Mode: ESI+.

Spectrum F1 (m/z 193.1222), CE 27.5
- 91.0547=36 "C7H7+"
- 105.0702=100 "C8H9+ (loss of C4H8O2)"
- 107.0858=36 "C8H11+ (loss of C4H6O2)"
- 109.0651=39 "C7H9O+ (loss of C5H8O)"
- 119.0857=56 "C9H11+ (loss of C3H6O2)"
- 121.0649=44 "C8H9O+ (loss of C4H8O)"
- 133.1011=32 "C10H13+ (loss of C2H4O2)"
- 147.1167=59 "C11H15+ (loss of CH2O2)"
- 175.1117=60 "C12H15O+ (loss of H2O)"
- 193.1223=53 "C12H17O2+ precursor"
Call: Composition C12H17O2+; not identified further.
Possible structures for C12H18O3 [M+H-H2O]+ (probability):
- Jasmonic acid, CCC=CCC1C(=O)CCC1CC(=O)O, p=0.14
- not listed, p=0.86

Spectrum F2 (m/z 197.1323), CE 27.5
- 141.0699=5 "C11H9+ (loss of C4H8)"
- 153.0695=5 "C12H9+ (loss of C3H8)"
- 154.0777=5
- 155.0853=35 "C12H11+ (loss of C3H6)"
- 156.0934=14 "C12H12+•"
- 167.0855=26 "C13H11+ (loss of C2H6)"
- 168.0934=8 "C13H12+•"
- 169.1011=54 "C13H13+ (loss of C2H4)"
- 182.1089=49 "C14H14+•"
- 197.1324=100 "C15H17+ precursor"
Call: Composition C15H17+; not identified further.

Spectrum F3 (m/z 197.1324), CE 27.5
- 132.9582=7
- 141.0698=7 "C11H9+ (loss of C4H8)"
- 150.9688=9
- 155.0853=57 "C12H11+ (loss of C3H6)"
- 156.0935=12 "C12H12+•"
- 167.0854=24 "C13H11+ (loss of C2H6)"
- 168.0934=8 "C13H12+•"
- 169.1011=51 "C13H13+ (loss of C2H4)"
- 182.1089=40 "C14H14+•"
- 197.1323=100 "C15H17+ precursor"
Call: Composition C15H17+; not identified further.

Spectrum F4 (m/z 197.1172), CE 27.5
- 91.0547=13 "C7H7+"
- 105.0702=20 "C8H9+ (loss of C3H8O3)"
- 107.0859=100 "C8H11+ (loss of C3H6O3)"
- 132.9583=10
- 133.1012=57 "C10H13+ (loss of CH2O2 + H2O)"
- 135.1168=15 "C10H15+ (loss of CH2O3)"
- 150.9688=14
- 161.0960=16 "C11H13O+ (loss of 2 H2O)"
- 179.1066=22 "C11H15O2+ (loss of H2O)"
- 197.1171=44 "C11H17O3+ precursor"
Call: Formula C11H16O3, ion [M+H]+. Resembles Loliolide (C1(C)(C)CC(O)CC2(C)OC(=O)C=C12) but not peak for peak; possibly an isomer. Compound class: Organoheterocyclic compounds / Benzofurans.

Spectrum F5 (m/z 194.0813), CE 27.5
- 108.0446=7 "C6H6NO+ (loss of C4H6O2)"
- 121.0649=7 "C8H9O+ (loss of C2H3NO2)"
- 122.0603=28 "C7H8NO+ (loss of C3H4O2)"
- 123.0680=10
- 136.0393=13 "C7H6NO2+ (loss of C3H6O)"
- 149.0600=9 "C9H9O2+ (loss of CH3NO)"
- 151.0628=43 "C8H9NO2+•"
- 164.0342=11 "C8H6NO3+ (loss of C2H6)"
- 166.0863=100 "C9H12NO2+ (loss of CO)"
- 194.0813=98 "C10H12NO3+ precursor"
Call: Composition C10H12NO3+; not identified further.

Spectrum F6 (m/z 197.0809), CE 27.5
- 91.0548=4
- 123.0442=21 "C7H7O2+ (loss of C3H6O2)"
- 137.0596=100 "C8H9O2+ (loss of C2H4O2)"
- 197.0807=16 "C10H13O4+ precursor"
Call: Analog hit: Hydroxytyrosol | OCCc1ccc(O)c(O)c1 | [M+H]+ | delta +42.0106 | +C2H2O. Ion C10H13O4+, neutral C10H12O4. Reads as an acetyl group added. The scaffold is a hypothesis.

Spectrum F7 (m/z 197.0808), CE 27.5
- 91.0548=5
- 109.0651=3 "C7H9O+ (loss of C3H4O3)"
- 123.0442=21 "C7H7O2+ (loss of C3H6O2)"
- 132.9583=4
- 137.0597=100 "C8H9O2+ (loss of C2H4O2)"
- 150.9687=4
- 197.0808=14 "C10H13O4+ precursor"
Call: Level 3: related to the [M+H]+ ion of Hydroxytyrosol, OCCc1ccc(O)c(O)c1, with +C2H2O (+42.0106 Da). So [M+H]+ of C10H12O4. Likely change: an acetyl group added. The formula is firmer than the structure.

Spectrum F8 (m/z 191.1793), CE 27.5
- 69.0706=38 "C5H9+"
- 79.0549=15 "C6H7+"
- 81.0705=14 "C6H9+"
- 93.0703=47 "C7H9+ (loss of C7H14)"
- 95.0859=69 "C7H11+ (loss of C7H12)"
- 107.0858=61 "C8H11+ (loss of C6H12)"
- 109.1014=35 "C8H13+ (loss of C6H10)"
- 121.1014=71 "C9H13+ (loss of C5H10)"
- 135.1167=62 "C10H15+ (loss of C4H8)"
- 191.1791=100 "C14H23+ precursor"
Call: Composition C14H23+; not identified further.

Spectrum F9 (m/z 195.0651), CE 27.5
- 68.9978=13 "C3HO2+"
- 79.0549=14 "C6H7+"
- 95.0496=11 "C6H7O+"
- 107.0495=13 "C7H7O+ (loss of C3H4O3)"
- 111.0445=18 "C6H7O2+ (loss of C4H4O2)"
- 121.0286=21 "C7H5O2+ (loss of C3H6O2)"
- 135.0442=12 "C8H7O2+ (loss of C2H4O2)"
- 152.0467=48 "C8H8O3+•"
- 167.0703=100 "C9H11O3+ (loss of CO)"
- 195.0651=95 "C10H11O4+ precursor"
Call: Composition C10H11O4+; not identified further.

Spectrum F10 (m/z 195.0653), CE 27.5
- 68.9979=11 "C3HO2+"
- 79.0548=18 "C6H7+"
- 107.0494=14 "C7H7O+ (loss of C3H4O3)"
- 111.0445=16 "C6H7O2+ (loss of C4H4O2)"
- 121.0286=17 "C7H5O2+ (loss of C3H6O2)"
- 135.0441=12 "C8H7O2+ (loss of C2H4O2)"
- 152.0468=47 "C8H8O3+•"
- 163.0388=14 "C9H7O3+ (loss of CH4O)"
- 167.0703=100 "C9H11O3+ (loss of CO)"
- 195.0650=90 "C10H11O4+ precursor"
Call: Likely formula C10H10O4 ([M+H]+, ion C10H11O4+).

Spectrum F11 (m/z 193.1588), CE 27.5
- 95.0860=54 "C7H11+ (loss of C6H10O)"
- 105.0703=52 "C8H9+ (loss of C5H12O)"
- 107.0858=47 "C8H11+ (loss of C5H10O)"
- 109.1015=62 "C8H13+ (loss of C5H8O)"
- 119.0857=100 "C9H11+ (loss of C4H10O)"
- 123.0806=40 "C8H11O+ (loss of C5H10)"
- 133.1012=55 "C10H13+ (loss of C3H8O)"
- 135.1168=74 "C10H15+ (loss of C3H6O)"
- 175.1480=48 "C13H19+ (loss of H2O)"
- 193.1586=89 "C13H21O+ precursor"
Call: Level 3: related to the [M+H-2H2O]+ ion of 12-Hydroxy lauric acid, O=C(O)CCCCCCCCCCCO, with +C (+12.0000 Da). Ion formula C13H21O+. The link is tentative.

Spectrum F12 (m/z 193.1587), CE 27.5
- 105.0702=48 "C8H9+ (loss of C5H12O)"
- 107.0858=51 "C8H11+ (loss of C5H10O)"
- 109.1015=45 "C8H13+ (loss of C5H8O)"
- 119.0858=41 "C9H11+ (loss of C4H10O)"
- 133.1012=55 "C10H13+ (loss of C3H8O)"
- 135.1168=71 "C10H15+ (loss of C3H6O)"
- 150.0311=46
- 175.1482=55 "C13H19+ (loss of H2O)"
- 178.0261=49
- 193.1586=100 "C13H21O+ precursor"
Call: Composition C13H21O+; not identified further.

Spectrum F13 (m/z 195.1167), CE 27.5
- 153.0697=10 "C12H9+ (loss of C3H6)"
- 155.0855=4 "C12H11+ (loss of C3H4)"
- 165.0698=65 "C13H9+ (loss of C2H6)"
- 166.0777=6
- 167.0854=16 "C13H11+ (loss of C2H4)"
- 179.0853=10 "C14H11+ (loss of CH4)"
- 180.0932=54 "C14H12+•"
- 195.1167=100 "C15H15+ precursor"
Call: Composition C15H15+; not identified further.

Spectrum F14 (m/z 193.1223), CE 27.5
- 57.0343=93 "C3H5O+"
- 91.0548=61 "C7H7+"
- 93.0704=61 "C7H9+"
- 105.0702=74 "C8H9+ (loss of C4H8O2)"
- 119.0857=100 "C9H11+ (loss of C3H6O2)"
- 121.0650=58 "C8H9O+ (loss of C4H8O)"
- 133.1012=68 "C10H13+ (loss of C2H4O2)"
- 137.0961=51 "C9H13O+ (loss of C3H4O)"
- 147.1168=56 "C11H15+ (loss of CH2O2)"
- 175.1119=60 "C12H15O+ (loss of H2O)"
Call: Composition C12H17O2+; not identified further.
Possible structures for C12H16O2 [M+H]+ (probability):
- CCC(=O)C=CC=CC=CC(=O)CC (in silico), p=0.11
- not listed, p=0.89

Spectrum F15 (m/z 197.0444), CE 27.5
- 95.0496=35 "C6H7O+"
- 123.0442=93 "C7H7O2+ (loss of C2H2O3)"
- 126.0312=100 "C6H6O3+•"
- 132.9583=5
- 139.0389=16 "C7H7O3+ (loss of C2H2O2)"
- 141.0545=40 "C7H9O3+ (loss of C2O2)"
- 150.9687=5
- 154.0259=5
- 169.0495=37 "C8H9O4+ (loss of CO)"
- 197.0443=7 "C9H9O5+ precursor"
Call: Composition C9H9O5+; not identified further.

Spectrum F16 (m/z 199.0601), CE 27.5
- 65.0393=3 "C5H5+"
- 77.0392=3
- 95.0496=29 "C6H7O+"
- 105.0451=4
- 123.0442=12 "C7H7O2+ (loss of C2H4O3)"
- 125.0235=16 "C6H5O3+ (loss of C3H6O2)"
- 140.0467=100 "C7H8O3+•"
- 155.0702=13 "C8H11O3+ (loss of CO2)"
- 181.0494=5 "C9H9O4+ (loss of H2O)"
Call: Putatively Syringic acid (C9H10O5, [M+H]+): COc1cc(C(=O)O)cc(OC)c1O Regioisomers cannot be ruled out by MS2. Compound class: Benzenoids > Benzene and substituted derivatives.

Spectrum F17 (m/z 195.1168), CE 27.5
- 152.0616=2
- 153.0698=11 "C12H9+ (loss of C3H6)"
- 155.0855=3 "C12H11+ (loss of C3H4)"
- 165.0698=59 "C13H9+ (loss of C2H6)"
- 166.0774=6 "C13H10+•"
- 167.0855=15 "C13H11+ (loss of C2H4)"
- 179.0854=8 "C14H11+ (loss of CH4)"
- 180.0932=47 "C14H12+•"
- 195.1167=100 "C15H15+ precursor"
Call: Composition C15H15+; not identified further.

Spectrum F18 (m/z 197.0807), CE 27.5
- 91.0547=5 "C7H7+"
- 123.0441=20 "C7H7O2+ (loss of C3H6O2)"
- 137.0596=100 "C8H9O2+ (loss of C2H4O2)"
- 197.0806=15 "C10H13O4+ precursor"
Call: Likely formula C10H12O4 ([M+H]+, ion C10H13O4+).

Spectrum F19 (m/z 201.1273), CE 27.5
- 118.9675=11
- 131.0856=20 "C10H11+ (loss of C4H6O)"
- 141.0696=18 "C11H9+ (loss of C3H8O)"
- 144.0569=14 "C10H8O+•"
- 145.0648=20 "C10H9O+ (loss of C4H8)"
- 158.0727=10
- 159.0804=100 "C11H11O+ (loss of C3H6)"
- 169.0760=16
- 186.1039=15 "C13H14O+•"
- 201.1272=88 "C14H17O+ precursor"
Call: Composition C14H17O+; not identified further.

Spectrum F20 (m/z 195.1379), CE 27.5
- 55.0551=21 "C4H7+"
- 67.0550=71 "C5H7+"
- 79.0549=46 "C6H7+"
- 81.0705=100 "C6H9+"
- 91.0547=47 "C7H7+"
- 93.0704=65 "C7H9+"
- 95.0860=34 "C7H11+"
- 107.0858=34 "C8H11+ (loss of C4H8O2)"
- 133.1012=28 "C10H13+ (loss of C2H6O2)"
- 135.1167=35 "C10H15+ (loss of C2H4O2)"
Call: Composition C12H19O2+; not identified further.
